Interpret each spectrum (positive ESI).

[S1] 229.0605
above 50% of base peak | 128.049 [C9H6N+] 155.060 [C10H7N2+] 156.044 [C10H6NO+] 183.055 [C11H7N2O+]
15-50% | 211.050 [C12H7N2O2+]
below 15% | 75.025 77.040 101.040 201.064
Assignment: Composition C12H9N2O3+; not identified further. Retention time: 833 s.

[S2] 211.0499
above 50% of base peak | 128.050 [C9H6N+] 155.060 [C10H7N2+]
15-50% | 101.038 [C8H5+] 156.041 183.054
below 15% | 70.065 75.027 77.038 86.095 91.056 98.061 127.040 138.128
Assignment: Composition C12H7N2O2+; not identified further. Another ion of the same compound would help confirm this. Retention time: 834 s.

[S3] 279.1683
above 50% of base peak | 120.081 [C8H10N+] 149.023 [C8H5O3+]
15-50% | 103.054 [C8H7+]
below 15% | 65.042 77.041 93.036 121.029 [C7H5O2+] 201.046
Assignment: C15H23N2O3+; most likely C15H22N2O3 as [M+H]+. No structure assigned. Likely class: Carboxylic acids and derivatives. Retention time: 861 s.
Ranked candidates for C15H22N2O3 [M+H]+: 5% H-Leu-Phe-OH, CC(C)CC(N)C(=O)NC(Cc1ccccc1)C(=O)O | 5% H-Phe-Leu-OH, CC(C)CC(NC(=O)C(N)Cc1ccccc1)C(=O)O | 90% not listed

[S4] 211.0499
above 50% of base peak | 128.049 [C9H6N+] 155.060 [C10H7N2+] 156.046 [C10H6NO+] 183.056 [C11H7N2O+]
below 15% | 70.069 75.025 77.042 86.100 98.058 101.038 [C8H5+] 127.041 153.041 154.081 201.062
Assignment: Composition C12H7N2O2+; not identified further. Retention time: 832 s.
Ranked candidates for C12H6N2O2 [M+H]+: 23% Phanquinone, O=C1C(=O)c2ncccc2-c2cccnc21 | 17% 1,10-Phenanthroline-5,6-dione, O=C1C(=O)c2cccnc2-c2ncccc21 | 7% benzo[f]quinoxaline-5,6-dione, O=C1C(=O)c2nccnc2-c2ccccc21 | 3% c1cnc2c(n1)c1ccoc1c1ccoc12 | 50% not listed

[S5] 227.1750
above 50% of base peak | 86.096 [C5H12N+] 154.159 [C10H20N+]
15-50% | 69.071 85.041 [C3H5N2O+] 182.150 199.179 [C11H23N2O+] 227.175 [C12H23N2O2+ precursor]
below 15% | 84.081 [C5H10N+] 98.096 [C6H12N+] 113.038 [C9H5+] 114.046 114.090 126.088
Assignment: C12H23N2O2+; most likely C12H22N2O2 as [M+H]+. No structure assigned. Likely class: Carboxylic acids and derivatives. Retention time: 869 s.
Ranked candidates for C12H22N2O2 [M+H]+: 51% Cyclo(L-leucyl-leucyl), CC(C)CC1NC(=O)C(CC(C)C)NC1=O | 4% Cyclo-(Leu-Ile), CCC(C)C1N=C(O)C(CC(C)C)N=C1O | 45% not listed

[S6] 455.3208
above 50% of base peak | 199.179 [C11H23N2O+] 227.174 [C12H23N2O2+] 229.157 [C14H19N3+•]
15-50% | 86.098 [C5H12N+] 116.073 340.262
below 15% | 70.067 202.080 290.144 363.092 365.125 373.118 409.179 455.317
Assignment: C23H43N4O5+; most likely C23H42N4O5 as [M+H]+. No structure assigned. Likely class: Polypeptides. Retention time: 858 s.

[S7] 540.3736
above 50% of base peak | 185.164 [C10H21N2O+] 213.161 [C11H21N2O2+] 312.228 [C16H30N3O3+]
15-50% | 116.074 229.154 [C11H21N2O3+] 354.221 425.295 425.316 540.371 [C27H50N5O6+ precursor]
below 15% | 72.084 86.097 [C5H12N+] 148.070 284.132 326.238 326.246 397.314 410.250 425.335 494.201 522.283
Assignment: C27H50N5O6+; most likely C27H49N5O6 as [M+H]+. No structure assigned. Retention time: 865 s.

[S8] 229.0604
above 50% of base peak | 128.050 [C9H6N+] 155.060 [C10H7N2+] 183.055 [C11H7N2O+]
15-50% | 156.044 [C10H6NO+] 211.051 [C12H7N2O2+]
below 15% | 75.026 77.041 101.040 201.064
Assignment: Composition C12H9N2O3+; not identified further. Retention time: 834 s.

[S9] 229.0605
above 50% of base peak | 128.049 [C9H6N+] 155.060 [C10H7N2+] 183.055 [C11H7N2O+]
15-50% | 156.044 [C10H6NO+] 211.051 [C12H7N2O2+]
below 15% | 77.041 101.039 [C8H5+] 201.065 [C11H9N2O2+]
Assignment: Composition C12H9N2O3+; not identified further. Retention time: 835 s.

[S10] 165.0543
above 50% of base peak | 65.039 [C5H5+] 77.038 [C6H5+] 91.054 [C7H7+] 137.060 [C8H9O2+]
15-50% | 51.028 69.034 [C4H5O+] 79.053 [C6H7+] 83.010 95.014 [C5H3O2+] 119.043 123.039
below 15% | 55.022 81.035 [C5H5O+] 81.069 89.038 [C7H5+] 109.056
Assignment: Composition C9H9O3+; not identified further. Retention time: 856 s.

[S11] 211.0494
above 50% of base peak | 128.049 [C9H6N+] 155.060 [C10H7N2+] 183.054 [C11H7N2O+]
15-50% | 101.038 [C8H5+] 156.042
below 15% | 70.066 75.024 77.039 138.129
Assignment: Composition C12H7N2O2+; not identified further. Retention time: 831 s.

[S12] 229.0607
above 50% of base peak | 128.049 [C9H6N+] 155.060 [C10H7N2+] 183.054
15-50% | 156.044 [C10H6NO+] 211.049
below 15% | 75.023 77.039 [C6H5+] 101.038 [C8H5+] 201.063
Assignment: C12H9N2O3+; most likely C12H8N2O3 as [M+H]+. No structure assigned. Retention time: 832 s.

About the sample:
Source given for the study: vinegar
Acquired on: Agilent 5977B,  TripleTOF5600
Material: commercial vinegar
Title: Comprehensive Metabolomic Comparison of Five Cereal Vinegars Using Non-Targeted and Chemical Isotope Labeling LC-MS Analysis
Tags: GC-MS, LC-MS
MassIVE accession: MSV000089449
